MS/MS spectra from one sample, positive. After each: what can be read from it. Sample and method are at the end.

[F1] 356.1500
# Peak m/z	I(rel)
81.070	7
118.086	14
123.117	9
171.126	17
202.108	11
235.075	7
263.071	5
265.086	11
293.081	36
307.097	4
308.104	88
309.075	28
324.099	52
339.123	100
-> Composition C20H22NO5+; not identified further. RT = 523 s.
Peaks:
  m/z 81.070 C6H9+
  m/z 118.086 C5H12NO2+
  m/z 123.117 C9H15+
  m/z 202.108 C9H16NO4+
  m/z 235.075 C16H11O2+
  m/z 263.071 C17H11O3+ (C3H11NO2 lost)
  m/z 265.086 C17H13O3+ (C3H9NO2 lost)
  m/z 293.081 C18H13O4+ (C2H9NO lost)
  m/z 307.097 C19H15O4+ (CH7NO lost)
  m/z 308.104 C19H16O4+•
  m/z 324.099 C19H16O5+•
  m/z 339.123 C20H19O5+ (NH3 lost)

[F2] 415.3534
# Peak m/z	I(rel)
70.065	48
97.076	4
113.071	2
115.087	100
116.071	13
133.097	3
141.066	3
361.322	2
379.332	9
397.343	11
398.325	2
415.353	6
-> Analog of 3-hydroxyhexadecanoyl ornithine (CCCCCCCCCCCCCC(O)CC(=O)NC(CCCN)C(=O)O); mass difference +28.0313, +C2H4. 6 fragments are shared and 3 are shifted. So [M+H]+ of C23H46N2O4. The formula is firmer than the structure. RT = 629 s.
Peaks:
  m/z 70.065 C4H8N+
  m/z 113.071 C5H9N2O+
  m/z 115.087 C5H11N2O+
  m/z 116.071 C5H10NO2+
  m/z 133.097 C5H13N2O2+
  m/z 379.332 C23H43N2O2+ (2 H2O lost)
  m/z 397.343 C23H45N2O3+ (H2O lost)
  m/z 415.353 precursor

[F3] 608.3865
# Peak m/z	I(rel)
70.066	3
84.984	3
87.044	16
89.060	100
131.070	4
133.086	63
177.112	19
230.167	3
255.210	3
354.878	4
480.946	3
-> C26H54O14, seen as [M+NH4]+; assigned to HO-PEG13-OH, OCCOCCOCCOCCOCCOCCOCCOCCOCCOCCOCCOCCOCCO. Likely class: Organooxygen compounds. RT = 507 s.
Peaks:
  m/z 87.044 C4H7O2+
  m/z 89.060 C4H9O2+
  m/z 131.070 C6H11O3+
  m/z 133.086 C6H13O3+
  m/z 177.112 C8H17O4+
Chance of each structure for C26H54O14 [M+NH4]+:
  97% HO-PEG13-OH, OCCOCCOCCOCCOCCOCCOCCOCCOCCOCCOCCOCCOCCO
  3% other

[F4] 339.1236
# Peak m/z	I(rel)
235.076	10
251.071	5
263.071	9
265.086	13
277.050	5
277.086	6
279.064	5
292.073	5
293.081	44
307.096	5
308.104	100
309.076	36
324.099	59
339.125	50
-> Level 3: related to the [M+H-H2O]+ ion of 12a-HYDROXY-5-DEOXYDEHYDROMUNDUSERONE, COc1ccc2c(c1)OC1(O)COc3cc(OC)c(OC)cc3C1=C2, with +CH2 (+14.0157 Da). 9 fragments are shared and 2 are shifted. That gives C20H19O5+. Treat the relationship as a lead only. Co-elutes with F1, which gives this ion as a fragment: possibly formed in the source. RT = 522 s.
Peaks:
  m/z 251.071 C16H11O3+ (C4H8O2 lost)
  m/z 265.086 C17H13O3+ (C3H6O2 lost)
  m/z 279.064 C17H11O4+ (C3H8O lost)
  m/z 293.081 C18H13O4+ (C2H6O lost)
  m/z 307.096 C19H15O4+ (CH4O lost)
  m/z 308.104 C19H16O4+•
  m/z 309.076 C18H13O5+ (C2H6 lost)
  m/z 324.099 C19H16O5+•
  m/z 339.125 precursor

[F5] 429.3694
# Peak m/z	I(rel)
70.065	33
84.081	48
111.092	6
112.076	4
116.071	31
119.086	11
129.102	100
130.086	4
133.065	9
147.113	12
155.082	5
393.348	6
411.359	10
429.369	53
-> Likely formula C24H48N2O4 ([M+H]+, ion C24H49N2O4+). Likely class: Carboxylic acids and derivatives. RT = 633 s.
Peaks:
  m/z 70.065 C4H8N+
  m/z 84.081 C5H10N+
  m/z 111.092 C6H11N2+
  m/z 116.071 C5H10NO2+
  m/z 119.086 C9H11+
  m/z 129.102 C6H13N2O+
  m/z 130.086 C6H12NO2+
  m/z 133.065 C9H9O+
  m/z 147.113 C6H15N2O2+
  m/z 155.082 C7H11N2O2+
  m/z 393.348 C24H45N2O2+ (2 H2O lost)
  m/z 411.359 C24H47N2O3+ (H2O lost)
  m/z 429.369 precursor
Chance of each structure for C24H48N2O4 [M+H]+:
  17% CCCCCCCCCCCCCCCC(O)CC(=O)NC(CCCCN)C(=O)O (in silico)
  4% CCCCCCCCCCCCCCCCC(O)CC(=O)NC(CCCN)C(=O)O (in silico)
  79% other

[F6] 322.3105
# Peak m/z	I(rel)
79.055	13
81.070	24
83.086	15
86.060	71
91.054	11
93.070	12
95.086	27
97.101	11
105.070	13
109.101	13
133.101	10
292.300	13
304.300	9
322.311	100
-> Composition C21H40NO+; not identified further. RT = 636 s.
Peaks:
  m/z 79.055 C6H7+
  m/z 81.070 C6H9+
  m/z 83.086 C6H11+
  m/z 86.060 C4H8NO+
  m/z 91.054 C7H7+
  m/z 93.070 C7H9+
  m/z 95.086 C7H11+
  m/z 97.101 C7H13+
  m/z 105.070 C8H9+
  m/z 109.101 C8H13+
  m/z 133.101 C10H13+
  m/z 292.300 C20H38N+ (CH2O lost)
  m/z 304.300 C21H38N+ (H2O lost)
  m/z 322.311 precursor

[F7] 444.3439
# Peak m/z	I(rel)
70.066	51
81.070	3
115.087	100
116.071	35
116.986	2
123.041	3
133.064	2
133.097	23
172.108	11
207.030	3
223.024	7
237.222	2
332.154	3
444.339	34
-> Likely formula C23H45N3O5 ([M+H]+, ion C23H46N3O5+). Likely class: Carboxylic acids and derivatives. RT = 597 s.
Peaks:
  m/z 70.066 C4H8N+
  m/z 115.087 C5H11N2O+
  m/z 116.071 C5H10NO2+
  m/z 133.097 C5H13N2O2+
  m/z 172.108 C7H14N3O2+
  m/z 444.339 precursor
Chance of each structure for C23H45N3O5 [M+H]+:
  21% CCCCCCCCCCCCCC(O)CC(=O)NCC(=O)NC(CCCN)C(=O)O (in silico)
  79% other

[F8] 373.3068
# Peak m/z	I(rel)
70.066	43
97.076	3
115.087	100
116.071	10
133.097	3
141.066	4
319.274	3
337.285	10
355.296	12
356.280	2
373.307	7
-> Likely formula C20H40N2O4 ([M+H]+, ion C20H41N2O4+). Likely class: Carboxylic acids and derivatives. RT = 577 s.
Peaks:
  m/z 70.066 C4H8N+
  m/z 115.087 C5H11N2O+
  m/z 116.071 C5H10NO2+
  m/z 337.285 C20H37N2O2+ (2 H2O lost)
  m/z 355.296 C20H39N2O3+ (H2O lost)
  m/z 373.307 precursor

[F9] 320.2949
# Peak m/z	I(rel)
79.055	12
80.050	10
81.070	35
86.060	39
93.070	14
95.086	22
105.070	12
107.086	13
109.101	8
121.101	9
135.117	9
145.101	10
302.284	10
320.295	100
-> Composition C21H38NO+; not identified further. RT = 623 s.
Peaks:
  m/z 79.055 C6H7+
  m/z 80.050 C5H6N+
  m/z 81.070 C6H9+
  m/z 86.060 C4H8NO+
  m/z 93.070 C7H9+
  m/z 95.086 C7H11+
  m/z 105.070 C8H9+
  m/z 107.086 C8H11+
  m/z 109.101 C8H13+
  m/z 121.101 C9H13+
  m/z 135.117 C10H15+
  m/z 145.101 C11H13+
  m/z 302.284 C21H36N+ (H2O lost)
  m/z 320.295 precursor

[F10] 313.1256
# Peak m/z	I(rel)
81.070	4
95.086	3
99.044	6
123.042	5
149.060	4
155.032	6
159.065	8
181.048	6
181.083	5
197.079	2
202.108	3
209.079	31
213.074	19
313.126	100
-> Likely formula C13H22O7 ([M+Na]+, ion C13H22NaO7+). RT = 570 s.
Peaks:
  m/z 81.070 C6H9+
  m/z 95.086 C7H11+
  m/z 99.044 C5H7O2+
  m/z 123.042 C5H8NaO2+
  m/z 149.060 C9H9O2+
  m/z 155.032 C5H8NaO4+
  m/z 159.065 C7H11O4+
  m/z 181.048 C7H10NaO4+
  m/z 181.083 C8H14NaO3+
  m/z 197.079 C8H14NaO4+
  m/z 209.079 C9H14NaO4+
  m/z 213.074 C8H14NaO5+
  m/z 313.126 precursor

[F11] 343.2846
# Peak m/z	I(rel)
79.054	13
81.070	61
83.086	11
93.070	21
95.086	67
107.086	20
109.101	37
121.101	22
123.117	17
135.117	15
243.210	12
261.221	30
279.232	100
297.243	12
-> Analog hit: FA 18:2 ethyl ester | [M+H]+ | delta +34.0055 | +H2O2. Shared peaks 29, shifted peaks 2. So [M+H]+ of C20H38O4. Probably two hydroxyls across a double bond; the site is not known. The scaffold is a hypothesis. RT = 668 s.
Peaks:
  m/z 79.054 C6H7+
  m/z 81.070 C6H9+
  m/z 83.086 C6H11+
  m/z 93.070 C7H9+
  m/z 95.086 C7H11+
  m/z 107.086 C8H11+
  m/z 109.101 C8H13+
  m/z 121.101 C9H13+
  m/z 123.117 C9H15+
  m/z 135.117 C10H15+
  m/z 279.232 C18H31O2+ (C2H8O2 lost)
  m/z 297.243 C18H33O3+ (C2H6O lost)

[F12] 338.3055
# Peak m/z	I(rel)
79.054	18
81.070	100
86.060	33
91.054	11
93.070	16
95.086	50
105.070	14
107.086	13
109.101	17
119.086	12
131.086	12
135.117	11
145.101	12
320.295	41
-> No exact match. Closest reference: FA 20:2 ([M+H]+ 309.2788), shifted by +29.0265 (+CH3N). 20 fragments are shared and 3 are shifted. Likely C21H39NO2, observed as [M+H]+. The scaffold is a hypothesis. RT = 623 s.
Peaks:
  m/z 79.054 C6H7+
  m/z 81.070 C6H9+
  m/z 91.054 C7H7+
  m/z 93.070 C7H9+
  m/z 95.086 C7H11+
  m/z 105.070 C8H9+
  m/z 107.086 C8H11+
  m/z 109.101 C8H13+
  m/z 119.086 C9H11+
  m/z 135.117 C10H15+
  m/z 320.295 C21H38NO+ (H2O lost)

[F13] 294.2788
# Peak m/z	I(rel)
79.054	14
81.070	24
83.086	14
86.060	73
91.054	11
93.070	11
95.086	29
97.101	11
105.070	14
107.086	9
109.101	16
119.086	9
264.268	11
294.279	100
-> Composition C19H36NO+; not identified further. RT = 602 s.
Peaks:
  m/z 79.054 C6H7+
  m/z 81.070 C6H9+
  m/z 83.086 C6H11+
  m/z 86.060 C4H8NO+
  m/z 91.054 C7H7+
  m/z 93.070 C7H9+
  m/z 95.086 C7H11+
  m/z 97.101 C7H13+
  m/z 105.070 C8H9+
  m/z 107.086 C8H11+
  m/z 109.101 C8H13+
  m/z 119.086 C9H11+
  m/z 264.268 C18H34N+ (CH2O lost)
  m/z 294.279 precursor

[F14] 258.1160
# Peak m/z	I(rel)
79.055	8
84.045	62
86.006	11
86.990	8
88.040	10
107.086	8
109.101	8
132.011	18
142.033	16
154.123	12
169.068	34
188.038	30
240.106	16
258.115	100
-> Composition C12H20NO3S+; not identified further. Likely class: Carboxylic acids and derivatives. RT = 660 s.
Peaks:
  m/z 79.055 C6H7+
  m/z 84.045 C4H6NO+
  m/z 86.006 C3H4NS+
  m/z 86.990 C3H3OS+
  m/z 88.040 C3H6NO2+
  m/z 107.086 C8H11+
  m/z 109.101 C8H13+
  m/z 132.011 C4H6NO2S+
  m/z 142.033 C6H8NOS+
  m/z 154.123 C9H16NO+
  m/z 169.068 C9H13OS+ (C3H7NO2 lost)
  m/z 188.038 C7H10NO3S+ (C5H10 lost)
  m/z 240.106 C12H18NO2S+ (H2O lost)
  m/z 258.115 precursor
Chance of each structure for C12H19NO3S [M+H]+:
  8% CCCCCC=CC(=O)C1NC(C(=O)O)CS1 (in silico)
  3% CCCCCC=C(C=O)C1NC(C(=O)O)CS1 (in silico)
  89% other

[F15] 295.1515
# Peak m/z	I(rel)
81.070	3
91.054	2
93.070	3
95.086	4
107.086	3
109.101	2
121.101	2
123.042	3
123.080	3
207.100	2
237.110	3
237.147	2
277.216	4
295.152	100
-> Composition C14H24NaO5+; not identified further. Another ion of the same compound would help confirm this. RT = 614 s.
Peaks:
  m/z 81.070 C6H9+
  m/z 91.054 C7H7+
  m/z 93.070 C7H9+
  m/z 95.086 C7H11+
  m/z 107.086 C8H11+
  m/z 109.101 C8H13+
  m/z 121.101 C9H13+
  m/z 123.042 C5H8NaO2+
  m/z 123.080 C8H11O+
  m/z 207.100 C10H16NaO3+ (C4H8O2 lost)
  m/z 237.110 C11H18NaO4+ (C3H6O lost)
  m/z 295.152 precursor

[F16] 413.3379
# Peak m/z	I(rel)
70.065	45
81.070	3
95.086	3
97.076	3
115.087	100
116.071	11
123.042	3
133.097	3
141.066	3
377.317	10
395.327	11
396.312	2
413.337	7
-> Likely formula C23H44N2O4 ([M+H]+, ion C23H45N2O4+). Likely class: Carboxylic acids and derivatives. RT = 604 s.
Peaks:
  m/z 70.065 C4H8N+
  m/z 115.087 C5H11N2O+
  m/z 116.071 C5H10NO2+
  m/z 377.317 C23H41N2O2+ (2 H2O lost)
  m/z 395.327 C23H43N2O3+ (H2O lost)
  m/z 413.337 precursor

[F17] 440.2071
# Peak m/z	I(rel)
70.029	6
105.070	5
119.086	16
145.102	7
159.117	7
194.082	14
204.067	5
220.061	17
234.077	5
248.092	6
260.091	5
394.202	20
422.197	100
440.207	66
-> Composition C25H30NO6+; not identified further. RT = 653 s.
Peaks:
  m/z 70.029 C3H4NO+
  m/z 105.070 C8H9+
  m/z 119.086 C9H11+
  m/z 145.102 C11H13+
  m/z 159.117 C12H15+
  m/z 194.082 C10H12NO3+
  m/z 204.067 C11H10NO3+
  m/z 220.061 C11H10NO4+
  m/z 234.077 C12H12NO4+
  m/z 248.092 C13H14NO4+
  m/z 260.091 C14H14NO4+
  m/z 394.202 C24H28NO4+ (CH2O2 lost)
  m/z 422.197 C25H28NO5+ (H2O lost)
  m/z 440.207 precursor

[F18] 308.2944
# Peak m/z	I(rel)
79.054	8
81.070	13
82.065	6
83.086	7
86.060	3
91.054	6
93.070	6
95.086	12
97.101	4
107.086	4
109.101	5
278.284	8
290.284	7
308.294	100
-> Composition C20H38NO+; not identified further. RT = 625 s.
Peaks:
  m/z 79.054 C6H7+
  m/z 81.070 C6H9+
  m/z 82.065 C5H8N+
  m/z 83.086 C6H11+
  m/z 86.060 C4H8NO+
  m/z 91.054 C7H7+
  m/z 93.070 C7H9+
  m/z 95.086 C7H11+
  m/z 97.101 C7H13+
  m/z 107.086 C8H11+
  m/z 109.101 C8H13+
  m/z 278.284 C19H36N+ (CH2O lost)
  m/z 290.284 C20H36N+ (H2O lost)
  m/z 308.294 precursor

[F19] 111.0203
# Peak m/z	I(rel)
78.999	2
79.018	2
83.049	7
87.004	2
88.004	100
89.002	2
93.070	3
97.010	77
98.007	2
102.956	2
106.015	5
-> No confident match or formula. RT = 549 s

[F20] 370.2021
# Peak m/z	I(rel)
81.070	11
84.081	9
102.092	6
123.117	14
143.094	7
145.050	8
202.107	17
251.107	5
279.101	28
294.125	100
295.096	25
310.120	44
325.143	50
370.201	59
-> Likely formula C22H28NO4 ([M]+, ion C22H28NO4+). RT = 507 s.
Peaks:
  m/z 81.070 C6H9+
  m/z 84.081 C5H10N+
  m/z 102.092 C5H12NO+
  m/z 123.117 C9H15+
  m/z 145.050 C6H9O4+
  m/z 202.107 C9H16NO4+
  m/z 251.107 C17H15O2+
  m/z 294.125 C19H18O3+•
  m/z 310.120 C19H18O4+•
  m/z 325.143 C20H21O4+ (C2H7N lost)
  m/z 370.201 precursor
Chance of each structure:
  18% COc1cc2ccc3c(CCN(C)C)cc(OC)c(OC)c3c2cc1OC as [M+H]+
  16% N-Methylglaucine, COc1cc2c(cc1OC)-c1c(OC)c(OC)cc3c1C(C2)[N+](C)(C)CC3 as [M]+
  13% O,O'-Dimethylmagnoflorine, COc1ccc2c(c1OC)-c1c(OC)c(OC)cc3c1C(C2)[N+](C)(C)CC3 as [M]+
  53% other

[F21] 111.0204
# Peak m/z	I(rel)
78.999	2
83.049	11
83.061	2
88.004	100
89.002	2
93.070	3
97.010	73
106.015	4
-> No annotation. RT = 521 s

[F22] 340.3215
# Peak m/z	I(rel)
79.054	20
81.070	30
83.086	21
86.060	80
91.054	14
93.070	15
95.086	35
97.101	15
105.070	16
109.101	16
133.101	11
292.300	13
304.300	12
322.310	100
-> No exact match. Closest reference: SPB 17:1;O2 ([M+H]+ 286.2741), shifted by +54.0470 (+C4H6). (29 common, 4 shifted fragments) Likely C21H41NO2, observed as [M+H]+. The link is tentative. RT = 634 s.
Peaks:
  m/z 79.054 C6H7+
  m/z 81.070 C6H9+
  m/z 83.086 C6H11+
  m/z 86.060 C4H8NO+
  m/z 91.054 C7H7+
  m/z 93.070 C7H9+
  m/z 95.086 C7H11+
  m/z 97.101 C7H13+
  m/z 105.070 C8H9+
  m/z 109.101 C8H13+
  m/z 133.101 C10H13+
  m/z 292.300 C20H38N+ (CH4O2 lost)
  m/z 304.300 C21H38N+ (2 H2O lost)
  m/z 322.310 C21H40NO+ (H2O lost)

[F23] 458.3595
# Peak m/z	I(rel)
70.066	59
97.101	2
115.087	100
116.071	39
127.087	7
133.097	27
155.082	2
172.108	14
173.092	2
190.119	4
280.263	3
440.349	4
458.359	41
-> Likely formula C24H47N3O5 ([M+H]+, ion C24H48N3O5+). Likely class: Carboxylic acids and derivatives. RT = 608 s.
Peaks:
  m/z 70.066 C4H8N+
  m/z 115.087 C5H11N2O+
  m/z 116.071 C5H10NO2+
  m/z 127.087 C6H11N2O+
  m/z 133.097 C5H13N2O2+
  m/z 172.108 C7H14N3O2+
  m/z 190.119 C7H16N3O3+
  m/z 458.359 precursor
Chance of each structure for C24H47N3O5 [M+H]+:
  22% CCCCCCCCCCCCCCC(O)CC(=O)NCC(=O)NC(CCCN)C(=O)O (in silico)
  78% other

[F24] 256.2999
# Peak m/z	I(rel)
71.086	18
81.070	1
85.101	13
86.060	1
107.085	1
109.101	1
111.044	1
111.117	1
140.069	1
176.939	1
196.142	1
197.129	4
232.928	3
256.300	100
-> Composition C17H38N+; not identified further. Likely class: Organonitrogen compounds. RT = 649 s.
Peaks:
  m/z 71.086 C5H11+
  m/z 85.101 C6H13+
  m/z 111.117 C8H15+
  m/z 256.300 precursor

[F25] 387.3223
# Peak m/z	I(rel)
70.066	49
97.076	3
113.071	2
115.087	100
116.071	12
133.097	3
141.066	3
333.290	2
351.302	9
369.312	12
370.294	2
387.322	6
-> C21H42N2O4, [M+H]+: 3-hydroxyhexadecanoyl ornithine or an isomer (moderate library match). CCCCCCCCCCCCCC(O)CC(=O)NC(CCCN)C(=O)O Chain, branch and double-bond positions are not determined. RT = 595 s.
Peaks:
  m/z 70.066 C4H8N+
  m/z 113.071 C5H9N2O+
  m/z 115.087 C5H11N2O+
  m/z 116.071 C5H10NO2+
  m/z 133.097 C5H13N2O2+
  m/z 351.302 C21H39N2O2+ (2 H2O lost)
  m/z 369.312 C21H41N2O3+ (H2O lost)
  m/z 387.322 precursor

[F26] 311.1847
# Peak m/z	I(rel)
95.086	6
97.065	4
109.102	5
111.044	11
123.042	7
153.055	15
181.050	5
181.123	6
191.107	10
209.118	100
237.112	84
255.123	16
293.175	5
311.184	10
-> Ion formula probably C17H27O5+. RT = 661 s.
Peaks:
  m/z 95.086 C7H11+
  m/z 97.065 C6H9O+
  m/z 109.102 C8H13+
  m/z 111.044 C6H7O2+
  m/z 153.055 C8H9O3+
  m/z 181.050 C9H9O4+
  m/z 181.123 C11H17O2+
  m/z 191.107 C12H15O2+
  m/z 209.118 C12H17O3+
  m/z 237.112 C13H17O4+ (C4H10O lost)
  m/z 255.123 C13H19O5+ (C4H8 lost)
  m/z 293.175 C17H25O4+ (H2O lost)
  m/z 311.184 precursor

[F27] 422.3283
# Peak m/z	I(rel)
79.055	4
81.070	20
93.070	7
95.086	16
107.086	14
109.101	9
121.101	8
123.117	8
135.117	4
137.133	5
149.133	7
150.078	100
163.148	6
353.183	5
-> Likely formula C26H40N5 ([M]+, ion C26H40N5+). RT = 617 s.
Peaks:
  m/z 79.055 C6H7+
  m/z 81.070 C6H9+
  m/z 93.070 C7H9+
  m/z 95.086 C7H11+
  m/z 107.086 C8H11+
  m/z 109.101 C8H13+
  m/z 121.101 C9H13+
  m/z 123.117 C9H15+
  m/z 135.117 C10H15+
  m/z 137.133 C10H17+
  m/z 149.133 C11H17+
  m/z 150.078 C6H8N5+
  m/z 163.148 C12H19+
Chance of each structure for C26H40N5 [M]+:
  17% CC(=CC[n+]1cn(C)c2ncnc(N)c21)CCC1(C)C(C)CCC2(C)C(C)=CCCC21
  13% CC(=CCn1c[n+](C)c2ncnc(N)c21)CCC1(C)C2=CCCC(C)(C)C2CCC1C
  12% CC(=CCn1c[n+](C)c2c(N)ncnc21)CCC1(C)C(C)CCC2(C)C(C)=CCCC21
  7% agelasine D, C=C1CCC2C(C)(C)CCCC2(C)C1CCC(C)=CCn1c[n+](C)c2ncnc(N)c21
  7% CC(=CC[N+]1=CN(C)c2nncc(N)c21)CCC1(C)C2=CCCC(C)(C)C2CCC1C
  44% other

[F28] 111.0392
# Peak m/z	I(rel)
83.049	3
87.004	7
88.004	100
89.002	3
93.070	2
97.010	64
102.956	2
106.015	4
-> Unassigned. RT = 635 s

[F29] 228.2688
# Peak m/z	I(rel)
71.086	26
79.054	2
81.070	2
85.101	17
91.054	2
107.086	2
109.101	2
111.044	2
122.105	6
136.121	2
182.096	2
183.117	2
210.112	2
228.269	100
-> Composition C15H34N+; not identified further. Likely class: Organonitrogen compounds. RT = 617 s.
Peaks:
  m/z 71.086 C5H11+
  m/z 85.101 C6H13+
  m/z 228.269 precursor

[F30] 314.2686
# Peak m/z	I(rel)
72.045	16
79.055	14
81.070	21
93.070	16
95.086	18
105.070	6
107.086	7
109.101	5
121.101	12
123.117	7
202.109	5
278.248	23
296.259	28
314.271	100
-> Composition C18H36NO3+; not identified further. RT = 548 s.
Peaks:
  m/z 72.045 C3H6NO+
  m/z 79.055 C6H7+
  m/z 81.070 C6H9+
  m/z 93.070 C7H9+
  m/z 95.086 C7H11+
  m/z 105.070 C8H9+
  m/z 107.086 C8H11+
  m/z 109.101 C8H13+
  m/z 121.101 C9H13+
  m/z 123.117 C9H15+
  m/z 278.248 C18H32NO+ (2 H2O lost)
  m/z 296.259 C18H34NO2+ (H2O lost)
  m/z 314.271 precursor

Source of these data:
Source given for the study: Solanum lycopersicum
MS platform: Q Exactive
Extract: methanol-water (1:1)
Method: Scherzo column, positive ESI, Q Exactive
Material: soil
Data set: Tomato Endophyte Positive Mode
